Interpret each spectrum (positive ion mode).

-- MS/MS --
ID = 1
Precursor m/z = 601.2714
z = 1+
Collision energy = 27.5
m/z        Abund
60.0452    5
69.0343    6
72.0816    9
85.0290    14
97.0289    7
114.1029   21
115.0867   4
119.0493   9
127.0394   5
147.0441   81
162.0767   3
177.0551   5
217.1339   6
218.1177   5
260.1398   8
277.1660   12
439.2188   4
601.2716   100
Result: Likely formula C26H40N4O12 ([M+H]+, ion C26H41N4O12+). Class: Cinnamic acids and derivatives.
Peaks: 60.0452 = C2H6NO+ | 69.0343 = C4H5O+ | 72.0816 = C4H10N+ | 85.0290 = C4H5O2+ | 97.0289 = C5H5O2+ | 114.1029 = C5H12N3+ | 115.0867 = C5H11N2O+ | 119.0493 = C8H7O+ | 127.0394 = C6H7O3+ | 147.0441 = C9H7O2+ | 177.0551 = C10H9O3+ | 217.1339 = C13H17N2O+ | 218.1177 = C13H16NO2+ | 260.1398 = C14H18N3O2+ | 277.1660 = C14H21N4O2+ | 439.2188 = C20H31N4O7+ | 601.2716 = precursor
Possible structures for C26H40N4O12 [M+H]+ (probability): N=C(N)NCCCCNC(=O)C=Cc1ccc(OC2OC(CO)C(O)C(O)C2OC2OC(CO)C(O)C(O)C2O)cc1 (in silico), p=0.11 | not listed, p=0.89

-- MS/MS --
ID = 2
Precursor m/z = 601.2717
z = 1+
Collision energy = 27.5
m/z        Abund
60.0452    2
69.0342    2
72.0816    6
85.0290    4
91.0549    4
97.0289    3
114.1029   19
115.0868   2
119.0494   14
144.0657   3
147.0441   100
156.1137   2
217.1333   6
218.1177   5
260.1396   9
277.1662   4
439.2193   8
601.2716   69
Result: Likely formula C26H40N4O12 ([M+H]+, ion C26H41N4O12+). Class: Cinnamic acids and derivatives.
Peaks: 72.0816 = C4H10N+ | 91.0549 = C7H7+ | 114.1029 = C5H12N3+ | 119.0494 = C8H7O+ | 147.0441 = C9H7O2+ | 217.1333 = C13H17N2O+ | 218.1177 = C13H16NO2+ | 260.1396 = C14H18N3O2+ | 439.2193 = C20H31N4O7+ | 601.2716 = precursor
Possible structures for C26H40N4O12 [M+H]+ (probability): N=C(N)NCCCCNC(=O)C=Cc1ccc(OC2OC(CO)C(O)C(O)C2OC2OC(CO)C(O)C(O)C2O)cc1 (in silico), p=0.11 | not listed, p=0.89

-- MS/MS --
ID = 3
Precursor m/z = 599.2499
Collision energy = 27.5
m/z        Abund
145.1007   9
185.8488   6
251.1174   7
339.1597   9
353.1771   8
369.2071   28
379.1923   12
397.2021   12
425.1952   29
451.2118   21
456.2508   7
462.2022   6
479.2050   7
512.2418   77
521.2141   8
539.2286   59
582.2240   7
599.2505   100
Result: Not annotated.

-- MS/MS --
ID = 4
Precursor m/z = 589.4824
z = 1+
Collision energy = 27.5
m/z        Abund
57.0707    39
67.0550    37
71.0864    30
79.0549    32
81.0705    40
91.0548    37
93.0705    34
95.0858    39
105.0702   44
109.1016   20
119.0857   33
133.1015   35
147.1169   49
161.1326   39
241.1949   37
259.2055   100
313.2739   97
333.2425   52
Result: Likely formula C37H64O5 ([M+H]+, ion C37H65O5+). Class: Glycerolipids.
Peaks: 57.0707 = C4H9+ | 67.0550 = C5H7+ | 71.0864 = C5H11+ | 79.0549 = C6H7+ | 81.0705 = C6H9+ | 91.0548 = C7H7+ | 93.0705 = C7H9+ | 95.0858 = C7H11+ | 105.0702 = C8H9+ | 109.1016 = C8H13+ | 119.0857 = C9H11+ | 133.1015 = C10H13+ | 147.1169 = C11H15+ | 161.1326 = C12H17+ | 241.1949 = C18H25+ | 259.2055 = C18H27O+ | 313.2739 = C19H37O3+ | 333.2425 = C21H33O3+

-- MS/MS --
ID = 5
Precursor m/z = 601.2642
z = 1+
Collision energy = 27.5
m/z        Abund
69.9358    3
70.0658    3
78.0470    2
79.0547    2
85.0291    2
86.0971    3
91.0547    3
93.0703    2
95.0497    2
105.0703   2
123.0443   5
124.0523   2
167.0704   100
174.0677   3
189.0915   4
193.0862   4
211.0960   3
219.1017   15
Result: The ion is C32H41O11+.
Peaks: 123.0443 = C7H7O2+ | 167.0704 = C9H11O3+ | 189.0915 = C12H13O2+ | 193.0862 = C11H13O3+ | 219.1017 = C13H15O3+

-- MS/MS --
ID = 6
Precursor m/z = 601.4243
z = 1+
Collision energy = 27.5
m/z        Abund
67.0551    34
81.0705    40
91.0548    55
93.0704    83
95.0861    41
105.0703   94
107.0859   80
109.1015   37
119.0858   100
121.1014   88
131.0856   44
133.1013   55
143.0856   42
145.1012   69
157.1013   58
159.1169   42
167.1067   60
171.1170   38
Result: The ion is C40H57O4+. Class: Prenol lipids.
Peaks: 67.0551 = C5H7+ | 81.0705 = C6H9+ | 91.0548 = C7H7+ | 93.0704 = C7H9+ | 95.0861 = C7H11+ | 105.0703 = C8H9+ | 107.0859 = C8H11+ | 109.1015 = C8H13+ | 119.0858 = C9H11+ | 121.1014 = C9H13+ | 131.0856 = C10H11+ | 133.1013 = C10H13+ | 143.0856 = C11H11+ | 145.1012 = C11H13+ | 157.1013 = C12H13+ | 159.1169 = C12H15+ | 167.1067 = C10H15O2+ | 171.1170 = C13H15+

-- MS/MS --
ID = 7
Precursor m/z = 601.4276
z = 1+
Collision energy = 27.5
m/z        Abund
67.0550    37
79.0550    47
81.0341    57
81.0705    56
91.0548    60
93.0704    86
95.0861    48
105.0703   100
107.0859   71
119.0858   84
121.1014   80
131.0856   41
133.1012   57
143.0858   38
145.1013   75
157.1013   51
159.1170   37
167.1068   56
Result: The ion is C40H57O4+.
Peaks: 67.0550 = C5H7+ | 79.0550 = C6H7+ | 81.0341 = C5H5O+ | 81.0705 = C6H9+ | 91.0548 = C7H7+ | 93.0704 = C7H9+ | 95.0861 = C7H11+ | 105.0703 = C8H9+ | 107.0859 = C8H11+ | 119.0858 = C9H11+ | 121.1014 = C9H13+ | 131.0856 = C10H11+ | 133.1012 = C10H13+ | 143.0858 = C11H11+ | 145.1013 = C11H13+ | 157.1013 = C12H13+ | 159.1170 = C12H15+ | 167.1068 = C10H15O2+

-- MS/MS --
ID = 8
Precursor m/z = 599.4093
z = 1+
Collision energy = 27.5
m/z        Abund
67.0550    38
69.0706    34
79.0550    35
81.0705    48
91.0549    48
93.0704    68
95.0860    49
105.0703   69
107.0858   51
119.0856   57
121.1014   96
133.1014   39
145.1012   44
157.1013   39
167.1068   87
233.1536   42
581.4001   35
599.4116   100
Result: The ion is C40H55O4+. Class: Prenol lipids.
Peaks: 67.0550 = C5H7+ | 69.0706 = C5H9+ | 79.0550 = C6H7+ | 81.0705 = C6H9+ | 91.0549 = C7H7+ | 93.0704 = C7H9+ | 95.0860 = C7H11+ | 105.0703 = C8H9+ | 107.0858 = C8H11+ | 119.0856 = C9H11+ | 121.1014 = C9H13+ | 133.1014 = C10H13+ | 145.1012 = C11H13+ | 157.1013 = C12H13+ | 167.1068 = C10H15O2+ | 233.1536 = C15H21O2+ | 581.4001 = C40H53O3+ loss of H2O | 599.4116 = precursor

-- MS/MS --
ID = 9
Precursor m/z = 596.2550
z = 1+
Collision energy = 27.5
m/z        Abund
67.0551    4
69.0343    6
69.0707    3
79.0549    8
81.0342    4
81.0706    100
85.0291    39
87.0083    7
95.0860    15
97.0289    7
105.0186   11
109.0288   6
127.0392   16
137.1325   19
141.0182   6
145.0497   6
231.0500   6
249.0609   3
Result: Likely formula C25H38O15 ([M+NH4]+, ion C25H42NO15+).
Peaks: 67.0551 = C5H7+ | 69.0343 = C4H5O+ | 79.0549 = C6H7+ | 81.0342 = C5H5O+ | 81.0706 = C6H9+ | 85.0291 = C4H5O2+ | 87.0083 = C3H3O3+ | 95.0860 = C7H11+ | 97.0289 = C5H5O2+ | 105.0186 = C3H5O4+ | 109.0288 = C6H5O2+ | 127.0392 = C6H7O3+ | 137.1325 = C10H17+ | 141.0182 = C6H5O4+ | 145.0497 = C6H9O4+ | 231.0500 = C9H11O7+

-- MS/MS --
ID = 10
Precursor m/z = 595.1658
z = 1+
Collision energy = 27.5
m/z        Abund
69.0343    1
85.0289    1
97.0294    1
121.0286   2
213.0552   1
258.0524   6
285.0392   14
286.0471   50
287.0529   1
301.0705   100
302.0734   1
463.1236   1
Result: The ion is C27H31O15+.
Peaks: 285.0392 = C15H9O6+ | 286.0471 = C15H10O6+• | 301.0705 = C16H13O6+

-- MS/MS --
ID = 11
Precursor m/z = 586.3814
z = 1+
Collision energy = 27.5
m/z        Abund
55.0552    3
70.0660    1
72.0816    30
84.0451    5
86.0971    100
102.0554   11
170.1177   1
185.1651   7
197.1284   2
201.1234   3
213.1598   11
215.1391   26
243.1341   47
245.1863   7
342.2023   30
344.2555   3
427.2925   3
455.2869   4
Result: Likely formula C28H51N5O8 ([M+H]+, ion C28H52N5O8+). Class: Carboxylic acids and derivatives.
Peaks: 72.0816 = C4H10N+ | 84.0451 = C4H6NO+ | 86.0971 = C5H12N+ | 102.0554 = C4H8NO2+ | 185.1651 = C10H21N2O+ | 213.1598 = C11H21N2O2+ | 215.1391 = C10H19N2O3+ | 243.1341 = C11H19N2O4+ | 245.1863 = C12H25N2O3+ | 342.2023 = C16H28N3O5+

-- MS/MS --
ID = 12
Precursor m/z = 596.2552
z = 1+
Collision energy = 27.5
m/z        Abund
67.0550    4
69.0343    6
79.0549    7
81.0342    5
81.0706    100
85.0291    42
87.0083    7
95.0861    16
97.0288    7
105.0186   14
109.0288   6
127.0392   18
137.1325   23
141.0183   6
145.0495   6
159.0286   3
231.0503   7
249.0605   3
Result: Likely formula C25H38O15 ([M+NH4]+, ion C25H42NO15+).
Peaks: 69.0343 = C4H5O+ | 79.0549 = C6H7+ | 81.0342 = C5H5O+ | 81.0706 = C6H9+ | 85.0291 = C4H5O2+ | 87.0083 = C3H3O3+ | 95.0861 = C7H11+ | 97.0288 = C5H5O2+ | 105.0186 = C3H5O4+ | 109.0288 = C6H5O2+ | 127.0392 = C6H7O3+ | 137.1325 = C10H17+ | 141.0183 = C6H5O4+ | 145.0495 = C6H9O4+ | 231.0503 = C9H11O7+

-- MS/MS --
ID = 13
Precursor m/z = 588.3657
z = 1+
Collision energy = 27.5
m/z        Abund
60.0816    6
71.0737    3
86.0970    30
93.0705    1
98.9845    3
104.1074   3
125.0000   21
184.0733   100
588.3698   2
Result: Lipid PC 22:3 (C30H54NO8P, [M+H]+); chains and positions are not fixed.
Peaks: 60.0816 = C3H10N+ | 86.0970 = C5H12N+ | 125.0000 = C2H6O4P+ | 184.0733 = C5H15NO4P+ | 588.3698 = precursor

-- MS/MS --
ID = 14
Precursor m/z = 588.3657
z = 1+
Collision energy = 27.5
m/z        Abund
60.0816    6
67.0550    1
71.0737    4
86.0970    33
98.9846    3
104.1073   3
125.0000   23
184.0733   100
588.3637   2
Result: Lipid PC 22:3 (C30H54NO8P, [M+H]+); chains and positions are not fixed.
Peaks: 60.0816 = C3H10N+ | 86.0970 = C5H12N+ | 125.0000 = C2H6O4P+ | 184.0733 = C5H15NO4P+ | 588.3637 = precursor

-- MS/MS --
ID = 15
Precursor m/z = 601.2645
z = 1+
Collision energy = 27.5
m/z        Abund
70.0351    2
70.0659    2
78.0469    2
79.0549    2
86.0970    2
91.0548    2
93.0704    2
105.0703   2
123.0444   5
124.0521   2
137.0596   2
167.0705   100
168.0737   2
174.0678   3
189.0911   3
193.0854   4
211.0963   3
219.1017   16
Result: The ion is C32H41O11+.
Peaks: 123.0444 = C7H7O2+ | 167.0705 = C9H11O3+ | 219.1017 = C13H15O3+

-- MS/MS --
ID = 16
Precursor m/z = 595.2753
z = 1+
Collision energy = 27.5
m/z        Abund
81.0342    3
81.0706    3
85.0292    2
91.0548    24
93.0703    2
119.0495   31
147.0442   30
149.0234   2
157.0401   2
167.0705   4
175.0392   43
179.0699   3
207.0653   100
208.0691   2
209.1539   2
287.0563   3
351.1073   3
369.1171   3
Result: The ion is C30H43O12+.
Peaks: 91.0548 = C7H7+ | 119.0495 = C8H7O+ | 147.0442 = C9H7O2+ | 175.0392 = C10H7O3+ | 207.0653 = C11H11O4+

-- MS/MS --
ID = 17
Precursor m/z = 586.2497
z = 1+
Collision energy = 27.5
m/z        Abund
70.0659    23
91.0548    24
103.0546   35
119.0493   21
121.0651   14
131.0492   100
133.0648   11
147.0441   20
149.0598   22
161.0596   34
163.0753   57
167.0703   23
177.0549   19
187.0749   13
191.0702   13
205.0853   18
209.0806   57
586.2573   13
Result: The ion is C27H40NO13+.
Peaks: 91.0548 = C7H7+ | 103.0546 = C8H7+ | 119.0493 = C8H7O+ | 121.0651 = C8H9O+ | 131.0492 = C9H7O+ | 133.0648 = C9H9O+ | 147.0441 = C9H7O2+ | 149.0598 = C9H9O2+ | 161.0596 = C10H9O2+ | 163.0753 = C10H11O2+ | 167.0703 = C9H11O3+ | 177.0549 = C10H9O3+ | 187.0749 = C12H11O2+ | 191.0702 = C11H11O3+ | 205.0853 = C12H13O3+ | 209.0806 = C11H13O4+

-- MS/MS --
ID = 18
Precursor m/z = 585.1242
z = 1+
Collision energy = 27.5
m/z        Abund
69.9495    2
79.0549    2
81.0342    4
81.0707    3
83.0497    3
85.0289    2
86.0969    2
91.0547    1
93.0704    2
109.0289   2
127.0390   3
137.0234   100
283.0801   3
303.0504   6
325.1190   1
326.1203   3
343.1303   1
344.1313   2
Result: Likely formula C28H24O14 ([M+H]+, ion C28H25O14+). Class: Flavonoids.
Peaks: 137.0234 = C7H5O3+ | 303.0504 = C15H11O7+
Possible structures for C28H24O14 [M+H]+ (probability): CC1OC(Oc2c(-c3ccc(O)c(O)c3)oc3cc(O)cc(O)c3c2=O)C(OC(=O)c2ccc(O)c(O)c2)C(O)C1O, p=0.21 | CC1OC(Oc2c(-c3ccc(O)c(O)c3)oc3cc(O)cc(O)c3c2=O)C(O)C(OC(=O)c2ccc(O)c(O)c2)C1O (in silico), p=0.05 | CC1OC(Oc2c(-c3ccc(O)c(O)c3)oc3cc(O)cc(O)c3c2=O)C(O)C(O)C1OC(=O)c1ccc(O)c(O)c1 (in silico), p=0.03 | not listed, p=0.71

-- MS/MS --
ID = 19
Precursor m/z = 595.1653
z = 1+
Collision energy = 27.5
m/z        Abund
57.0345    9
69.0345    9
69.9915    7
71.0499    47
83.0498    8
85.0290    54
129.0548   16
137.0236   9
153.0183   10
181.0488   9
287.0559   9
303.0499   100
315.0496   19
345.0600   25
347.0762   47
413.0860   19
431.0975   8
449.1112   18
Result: The ion is C27H31O15+. Class: Flavonoids.
Peaks: 57.0345 = C3H5O+ | 69.0345 = C4H5O+ | 71.0499 = C4H7O+ | 83.0498 = C5H7O+ | 85.0290 = C4H5O2+ | 129.0548 = C6H9O3+ | 137.0236 = C7H5O3+ | 153.0183 = C7H5O4+ | 181.0488 = C9H9O4+ | 287.0559 = C15H11O6+ | 303.0499 = C15H11O7+ | 315.0496 = C16H11O7+ | 345.0600 = C17H13O8+ | 347.0762 = C17H15O8+ | 413.0860 = C21H17O9+ | 431.0975 = C21H19O10+

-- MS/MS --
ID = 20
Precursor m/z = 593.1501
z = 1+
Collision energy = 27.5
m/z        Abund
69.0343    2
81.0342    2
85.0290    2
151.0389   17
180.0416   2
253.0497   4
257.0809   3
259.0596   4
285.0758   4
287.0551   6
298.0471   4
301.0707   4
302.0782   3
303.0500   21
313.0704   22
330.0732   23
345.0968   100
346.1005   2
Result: Likely formula C27H28O15 ([M+H]+, ion C27H29O15+).
Peaks: 151.0389 = C8H7O3+ | 285.0758 = C16H13O5+ | 287.0551 = C15H11O6+ | 303.0500 = C15H11O7+ | 313.0704 = C17H13O6+ | 330.0732 = C17H14O7+• | 345.0968 = C18H17O7+

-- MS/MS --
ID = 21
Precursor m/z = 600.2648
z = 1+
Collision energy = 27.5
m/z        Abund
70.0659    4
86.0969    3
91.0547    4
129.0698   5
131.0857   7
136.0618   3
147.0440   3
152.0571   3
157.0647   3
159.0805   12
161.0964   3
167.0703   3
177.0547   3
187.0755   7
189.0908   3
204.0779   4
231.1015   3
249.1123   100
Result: Likely formula C28H38O13 ([M+NH4]+, ion C28H42NO13+). Class: Lignan glycosides.
Peaks: 129.0698 = C10H9+ | 131.0857 = C10H11+ | 159.0805 = C11H11O+ | 187.0755 = C12H11O2+ | 249.1123 = C14H17O4+
Possible structures for C28H38O13 [M+NH4]+ (probability): Lyoniresinol 9'-glucoside, COc1cc(C2c3c(cc(OC)c(O)c3OC)CC(CO)C2COC2OC(CO)C(O)C(O)C2O)cc(OC)c1O, p=0.26 | Lyoniresinol 9-glucoside, COc1cc(C2c3c(cc(OC)c(O)c3OC)CC(COC3OC(CO)C(O)C(O)C3O)C2CO)cc(OC)c1O, p=0.07 | not listed, p=0.67

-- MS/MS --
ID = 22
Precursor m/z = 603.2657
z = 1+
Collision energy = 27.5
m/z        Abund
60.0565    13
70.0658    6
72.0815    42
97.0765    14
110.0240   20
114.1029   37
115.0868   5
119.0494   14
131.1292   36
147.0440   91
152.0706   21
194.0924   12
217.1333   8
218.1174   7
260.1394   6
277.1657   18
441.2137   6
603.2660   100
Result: Likely formula C29H38N4O10 ([M+H]+, ion C29H39N4O10+). Class: Organooxygen compounds.
Peaks: 70.0658 = C4H8N+ | 72.0815 = C4H10N+ | 97.0765 = C5H9N2+ | 110.0240 = C5H4NO2+ | 114.1029 = C5H12N3+ | 115.0868 = C5H11N2O+ | 119.0494 = C8H7O+ | 131.1292 = C5H15N4+ | 147.0440 = C9H7O2+ | 152.0706 = C8H10NO2+ | 194.0924 = C9H12N3O2+ | 217.1333 = C13H17N2O+ | 218.1174 = C13H16NO2+ | 260.1394 = C14H18N3O2+ | 441.2137 = C23H29N4O5+ | 603.2660 = precursor

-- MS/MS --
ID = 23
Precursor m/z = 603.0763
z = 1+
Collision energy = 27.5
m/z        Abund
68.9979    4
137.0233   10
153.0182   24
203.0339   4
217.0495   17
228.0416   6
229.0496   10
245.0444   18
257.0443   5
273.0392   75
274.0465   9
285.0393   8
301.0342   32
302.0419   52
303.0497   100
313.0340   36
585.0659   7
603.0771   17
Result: The ion is C30H19O14+. Class: Flavonoids.
Peaks: 137.0233 = C7H5O3+ | 153.0182 = C7H5O4+ | 217.0495 = C12H9O4+ | 229.0496 = C13H9O4+ | 245.0444 = C13H9O5+ | 257.0443 = C14H9O5+ | 273.0392 = C14H9O6+ | 285.0393 = C15H9O6+ | 301.0342 = C15H9O7+ | 302.0419 = C15H10O7+• | 303.0497 = C15H11O7+ | 313.0340 = C16H9O7+ | 585.0659 = C30H17O13+ loss of H2O | 603.0771 = precursor

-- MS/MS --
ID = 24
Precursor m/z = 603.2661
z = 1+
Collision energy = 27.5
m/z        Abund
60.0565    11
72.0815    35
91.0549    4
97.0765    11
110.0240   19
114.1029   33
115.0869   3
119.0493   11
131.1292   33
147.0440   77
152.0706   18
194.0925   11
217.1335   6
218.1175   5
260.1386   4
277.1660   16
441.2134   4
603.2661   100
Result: Likely formula C29H38N4O10 ([M+H]+, ion C29H39N4O10+). Class: Organooxygen compounds.
Peaks: 72.0815 = C4H10N+ | 91.0549 = C7H7+ | 97.0765 = C5H9N2+ | 110.0240 = C5H4NO2+ | 114.1029 = C5H12N3+ | 115.0869 = C5H11N2O+ | 119.0493 = C8H7O+ | 131.1292 = C5H15N4+ | 147.0440 = C9H7O2+ | 152.0706 = C8H10NO2+ | 194.0925 = C9H12N3O2+ | 217.1335 = C13H17N2O+ | 218.1175 = C13H16NO2+ | 260.1386 = C14H18N3O2+ | 277.1660 = C14H21N4O2+ | 441.2134 = C23H29N4O5+ | 603.2661 = precursor

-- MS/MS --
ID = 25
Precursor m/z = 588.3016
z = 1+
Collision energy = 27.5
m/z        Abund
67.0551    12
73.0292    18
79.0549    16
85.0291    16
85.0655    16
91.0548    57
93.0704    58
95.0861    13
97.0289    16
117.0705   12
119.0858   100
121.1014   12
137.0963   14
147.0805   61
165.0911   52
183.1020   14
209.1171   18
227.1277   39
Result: Likely formula C28H42O12 ([M+NH4]+, ion C28H46NO12+).
Peaks: 67.0551 = C5H7+ | 73.0292 = C3H5O2+ | 79.0549 = C6H7+ | 85.0291 = C4H5O2+ | 85.0655 = C5H9O+ | 91.0548 = C7H7+ | 93.0704 = C7H9+ | 95.0861 = C7H11+ | 97.0289 = C5H5O2+ | 117.0705 = C9H9+ | 119.0858 = C9H11+ | 121.1014 = C9H13+ | 137.0963 = C9H13O+ | 147.0805 = C10H11O+ | 165.0911 = C10H13O2+ | 183.1020 = C10H15O3+ | 209.1171 = C12H17O3+ | 227.1277 = C12H19O4+

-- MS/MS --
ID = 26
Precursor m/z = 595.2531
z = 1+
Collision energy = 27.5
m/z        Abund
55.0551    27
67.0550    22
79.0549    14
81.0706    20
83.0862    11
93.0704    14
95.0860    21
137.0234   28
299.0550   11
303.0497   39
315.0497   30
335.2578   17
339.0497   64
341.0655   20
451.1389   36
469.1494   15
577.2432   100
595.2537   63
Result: Ion formula probably C33H39O10+.
Peaks: 55.0551 = C4H7+ | 67.0550 = C5H7+ | 79.0549 = C6H7+ | 81.0706 = C6H9+ | 83.0862 = C6H11+ | 93.0704 = C7H9+ | 95.0860 = C7H11+ | 137.0234 = C7H5O3+ | 299.0550 = C16H11O6+ | 303.0497 = C15H11O7+ | 315.0497 = C16H11O7+ | 339.0497 = C18H11O7+ | 341.0655 = C18H13O7+ | 451.1389 = C25H23O8+ | 469.1494 = C25H25O9+ | 577.2432 = C33H37O9+ loss of H2O | 595.2537 = precursor

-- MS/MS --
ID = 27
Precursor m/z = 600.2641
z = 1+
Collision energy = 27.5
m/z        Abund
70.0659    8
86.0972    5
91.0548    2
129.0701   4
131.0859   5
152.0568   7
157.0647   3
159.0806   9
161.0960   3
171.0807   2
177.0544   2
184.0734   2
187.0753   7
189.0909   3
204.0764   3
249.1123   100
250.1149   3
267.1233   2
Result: The ion is C28H42NO13+. Class: Lignan glycosides.
Peaks: 131.0859 = C10H11+ | 159.0806 = C11H11O+ | 187.0753 = C12H11O2+ | 249.1123 = C14H17O4+

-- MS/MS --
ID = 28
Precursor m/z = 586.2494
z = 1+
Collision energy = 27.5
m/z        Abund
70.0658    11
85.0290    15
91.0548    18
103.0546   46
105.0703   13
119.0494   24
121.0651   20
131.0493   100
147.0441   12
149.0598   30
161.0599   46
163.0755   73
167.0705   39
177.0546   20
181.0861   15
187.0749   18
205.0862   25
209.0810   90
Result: Likely formula C27H36O13 ([M+NH4]+, ion C27H40NO13+).
Peaks: 85.0290 = C4H5O2+ | 91.0548 = C7H7+ | 103.0546 = C8H7+ | 105.0703 = C8H9+ | 119.0494 = C8H7O+ | 121.0651 = C8H9O+ | 131.0493 = C9H7O+ | 147.0441 = C9H7O2+ | 149.0598 = C9H9O2+ | 161.0599 = C10H9O2+ | 163.0755 = C10H11O2+ | 167.0705 = C9H11O3+ | 177.0546 = C10H9O3+ | 181.0861 = C10H13O3+ | 187.0749 = C12H11O2+ | 205.0862 = C12H13O3+ | 209.0810 = C11H13O4+
Possible structures for C27H36O13 [M+NH4]+ (probability): COc1cc(C=CCO)ccc1OC(CO)C(OC1OC(CO)C(O)C(O)C1O)c1cc(OC)c(O)c(OC)c1, p=0.09 | COc1cc(C=CCO)ccc1OC(CO)C(O)c1cc(OC)c(OC2OC(CO)C(O)C(O)C2O)c(OC)c1, p=0.04 | Guaiacylglycerol beta-sinapyl ether 7-O-glucoside, COc1cc(C(OC2OC(CO)C(O)C(O)C2O)C(CO)Oc2c(OC)cc(C=CCO)cc2OC)ccc1O, p=0.04 | not listed, p=0.83

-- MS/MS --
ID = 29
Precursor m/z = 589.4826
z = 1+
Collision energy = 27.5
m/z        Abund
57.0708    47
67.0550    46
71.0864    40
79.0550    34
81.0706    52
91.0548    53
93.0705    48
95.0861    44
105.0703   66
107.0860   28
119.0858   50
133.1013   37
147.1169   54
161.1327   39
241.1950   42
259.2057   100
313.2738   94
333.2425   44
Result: Likely formula C37H64O5 ([M+H]+, ion C37H65O5+). Class: Glycerolipids.
Peaks: 57.0708 = C4H9+ | 67.0550 = C5H7+ | 71.0864 = C5H11+ | 79.0550 = C6H7+ | 81.0706 = C6H9+ | 91.0548 = C7H7+ | 93.0705 = C7H9+ | 95.0861 = C7H11+ | 105.0703 = C8H9+ | 107.0860 = C8H11+ | 119.0858 = C9H11+ | 133.1013 = C10H13+ | 147.1169 = C11H15+ | 161.1327 = C12H17+ | 241.1950 = C18H25+ | 259.2057 = C18H27O+ | 313.2738 = C19H37O3+ | 333.2425 = C21H33O3+

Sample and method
Source given for the study: Albizia julibrissin
Instrument: Q Exactive
Dataset: Reference metabolome of Albizia julibrissin, several tissues, redundant spectra removed
